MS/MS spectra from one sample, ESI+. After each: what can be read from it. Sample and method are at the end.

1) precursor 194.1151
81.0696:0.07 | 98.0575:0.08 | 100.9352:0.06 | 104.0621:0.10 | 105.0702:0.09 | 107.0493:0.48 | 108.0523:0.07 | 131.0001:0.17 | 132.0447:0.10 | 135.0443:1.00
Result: Composition C11H16NO2+; not identified further. (p = 0.92). Retention time: 341 s.
Annotated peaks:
  81.0696 = C6H9+
  104.0621 = C8H8+•
  105.0702 = C8H9+
  107.0493 = C7H7O+
  132.0447 = C8H6NO+
  135.0443 = C8H7O2+

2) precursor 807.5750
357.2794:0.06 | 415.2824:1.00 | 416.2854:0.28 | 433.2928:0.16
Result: Composition C48H80NaO8+; not identified further. Likely class: Steroids and steroid derivatives. (p = 0.97). Retention time: 354 s.
Annotated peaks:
  357.2794 = C24H37O2+

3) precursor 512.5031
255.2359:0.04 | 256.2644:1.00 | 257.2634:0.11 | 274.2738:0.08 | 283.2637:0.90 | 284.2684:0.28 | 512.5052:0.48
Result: Composition C32H66NO3+; not identified further. Likely class: Fatty Acyls. (p = 0.94). Retention time: 404 s.
Annotated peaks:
  256.2644 = C16H34NO+
  274.2738 = C16H36NO2+
  283.2637 = C18H35O2+
  512.5052 = precursor

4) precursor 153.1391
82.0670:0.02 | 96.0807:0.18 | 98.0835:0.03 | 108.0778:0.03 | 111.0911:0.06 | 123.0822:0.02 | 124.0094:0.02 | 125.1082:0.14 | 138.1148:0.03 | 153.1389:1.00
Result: Composition C9H17N2+; not identified further. Likely class: Azepanes. (p = 1.00). Retention time: 417 s.
Annotated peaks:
  96.0807 = C6H10N+
  111.0911 = C6H11N2+
  125.1082 = C7H13N2+
  153.1389 = precursor

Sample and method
Sample origin: Gardnerella vaginalis
Instrument: maXis
Material: bacterial culture
Strain: Gardnerella vaginalis JCP7672
Extract: methanol
Time: 72 h anaerobic incubation
Method: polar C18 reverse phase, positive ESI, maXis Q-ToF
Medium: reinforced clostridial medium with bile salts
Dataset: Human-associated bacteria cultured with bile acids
